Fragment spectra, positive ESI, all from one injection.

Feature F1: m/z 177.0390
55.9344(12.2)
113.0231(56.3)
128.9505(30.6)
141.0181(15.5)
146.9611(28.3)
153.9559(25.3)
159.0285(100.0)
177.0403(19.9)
Ion C6H9O6+, likely [M+H]+ of C6H8O6; structure open. Elutes at 4.3 min.
Peaks: 177.0403: precursor; 159.0285: C6H7O5+ loss of H2O; 141.0181: C6H5O4+ loss of 2 H2O; 113.0231: C5H5O3+ loss of CH2O2 + H2O

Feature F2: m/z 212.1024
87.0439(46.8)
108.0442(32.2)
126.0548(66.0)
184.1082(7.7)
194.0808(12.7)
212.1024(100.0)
Best ion formula, uncertain: C9H14N3O3+. Elutes at 4.3 min.
Peaks: 212.1024: precursor; 184.1082: C8H14N3O2+ loss of CO; 126.0548: C6H8NO2+ loss of C3H6N2O; 108.0442: C6H6NO+; 87.0439: C4H7O2+

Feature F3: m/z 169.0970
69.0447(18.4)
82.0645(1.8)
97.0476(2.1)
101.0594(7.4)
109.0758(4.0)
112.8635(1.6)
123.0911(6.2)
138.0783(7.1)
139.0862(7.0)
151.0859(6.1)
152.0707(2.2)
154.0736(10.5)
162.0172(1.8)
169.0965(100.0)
Ion C8H13N2O2+, likely [M+H]+ of C8H12N2O2; structure open. Elutes at 4.3 min.
Structure candidates for C8H12N2O2 [M+H]+, most likely first: 5-imidazol-1-ylpentanoic acid, O=C(O)CCCCn1ccnc1 0.17; 4,5-dimethoxybenzene-1,2-diamine, COc1cc(N)c(N)cc1OC 0.06; something else 0.77
Peaks: 169.0965: precursor; 154.0736: C7H10N2O2+•; 152.0707: C8H10NO2+ loss of NH3; 151.0859: C8H11N2O+ loss of H2O; 139.0862: C7H11N2O+ loss of CH2O; 138.0783: C7H10N2O+•; 123.0911: C7H11N2+ loss of CH2O2; 109.0758: C6H9N2+ loss of C2H4O2; 101.0594: C5H9O2+ loss of C3H4N2; 82.0645: C5H8N+ loss of C3H5NO2; 69.0447: C3H5N2+

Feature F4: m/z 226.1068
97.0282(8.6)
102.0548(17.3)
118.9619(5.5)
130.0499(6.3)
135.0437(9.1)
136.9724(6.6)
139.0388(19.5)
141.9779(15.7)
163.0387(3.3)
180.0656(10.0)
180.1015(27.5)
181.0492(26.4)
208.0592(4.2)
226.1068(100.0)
Ion C11H16NO4+, likely [M+H]+ of C11H15NO4; structure open. Class: Carboxylic acids and derivatives. Elutes at 4.3 min.
Peaks: 226.1068: precursor; 181.0492: C9H9O4+ loss of C2H7N; 180.1015: C10H14NO2+ loss of CH2O2; 180.0656: C9H10NO3+ loss of C2H6O; 163.0387: C9H7O3+ loss of C2H9NO; 139.0388: C7H7O3+ loss of C4H9NO; 135.0437: C8H7O2+ loss of C3H9NO2; 130.0499: C5H8NO3+ loss of C6H8O; 102.0548: C4H8NO2+; 97.0282: C5H5O2+

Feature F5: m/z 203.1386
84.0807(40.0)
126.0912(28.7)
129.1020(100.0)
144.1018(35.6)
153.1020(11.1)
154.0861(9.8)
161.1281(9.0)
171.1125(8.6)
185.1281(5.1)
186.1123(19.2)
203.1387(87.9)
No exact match. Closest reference: N-alpha-acetyllysine, CC(O)=NC(CCCCN)C(=O)O ([M+H]+ 189.1234), shifted by +14.0157 (+CH2). Ion C9H19N2O3+, neutral C9H18N2O3. Most simply one more CH2 (methylated form or homolog), position undetermined. The scaffold is a hypothesis. Elutes at 4.4 min.
Peaks: 203.1387: precursor; 186.1123: C9H16NO3+ loss of NH3; 185.1281: C9H17N2O2+ loss of H2O; 171.1125: C8H15N2O2+ loss of CH4O; 161.1281: C7H17N2O2+ loss of C2H2O; 154.0861: C8H12NO2+ loss of CH7NO; 153.1020: C8H13N2O+ loss of CH6O2; 144.1018: C7H14NO2+ loss of C2H5NO; 129.1020: C6H13N2O+ loss of C3H6O2; 126.0912: C7H12NO+ loss of C2H7NO2; 84.0807: C5H10N+

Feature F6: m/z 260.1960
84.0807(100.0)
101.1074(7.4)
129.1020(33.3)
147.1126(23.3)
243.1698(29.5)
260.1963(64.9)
Putatively H-Lys-Leu-OH (C12H25N3O3, [M+H]+): CC(C)CC(NC(=O)C(N)CCCCN)C(=O)O Ambiguous: Lysyl-Isoleucine (CCC(C)C(NC(=O)C(N)CCCCN)C(=O)O) fits too. Elutes at 4.4 min.
Peaks: 260.1963: precursor; 243.1698: C12H23N2O3+ loss of NH3; 147.1126: C6H15N2O2+; 129.1020: C6H13N2O+; 101.1074: C5H13N2+; 84.0807: C5H10N+

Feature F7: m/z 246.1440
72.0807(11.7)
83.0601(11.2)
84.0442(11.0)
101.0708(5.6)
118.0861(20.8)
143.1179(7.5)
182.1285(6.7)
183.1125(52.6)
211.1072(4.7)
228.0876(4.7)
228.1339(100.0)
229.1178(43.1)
Ion C10H20N3O4+, likely [M+H]+ of C10H19N3O4; structure open. Elutes at 4.4 min.
Structure candidates for C10H19N3O4 [M+H]+, most likely first: Glutaminyl-Valine, CC(C)C(NC(=O)C(N)CCC(N)=O)C(=O)O 0.45; something else 0.55
Peaks: 229.1178: C10H17N2O4+ loss of NH3; 228.1339: C10H18N3O3+ loss of H2O; 211.1072: C10H15N2O3+ loss of H2O + NH3; 183.1125: C9H15N2O2+ loss of CH5NO2; 182.1285: C9H16N3O+ loss of CH2O2 + H2O; 143.1179: C7H15N2O+; 118.0861: C5H12NO2+; 101.0708: C4H9N2O+; 84.0442: C4H6NO+; 83.0601: C4H7N2+; 72.0807: C4H10N+

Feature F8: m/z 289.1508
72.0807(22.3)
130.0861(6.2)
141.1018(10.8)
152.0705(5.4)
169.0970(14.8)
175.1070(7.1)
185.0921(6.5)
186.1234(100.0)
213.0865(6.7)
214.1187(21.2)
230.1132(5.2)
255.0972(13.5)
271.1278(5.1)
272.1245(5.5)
Ion C11H21N4O5+, likely [M+H]+ of C11H20N4O5; structure open. Elutes at 4.4 min.
Structure candidates for C11H20N4O5 [M+H]+, most likely first: Asn-Val-Gly, CC(C)C(NC(=O)C(N)CC(N)=O)C(=O)NCC(=O)O 0.17; something else 0.83
Peaks: 272.1245: C11H18N3O5+ loss of NH3; 230.1132: C9H16N3O4+ loss of C2H5NO; 214.1187: C9H16N3O3+ loss of C2H5NO2; 213.0865: C9H13N2O4+ loss of C2H8N2O; 186.1234: C8H16N3O2+; 185.0921: C8H13N2O3+; 175.1070: C7H15N2O3+; 169.0970: C8H13N2O2+; 152.0705: C8H10NO2+; 141.1018: C7H13N2O+; 130.0861: C6H12NO2+; 72.0807: C4H10N+

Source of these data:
Source: Homo sapiens
Extract: wet
Treatment: omnivore diet
Method: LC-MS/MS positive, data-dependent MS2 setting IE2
Material: stool
Dataset: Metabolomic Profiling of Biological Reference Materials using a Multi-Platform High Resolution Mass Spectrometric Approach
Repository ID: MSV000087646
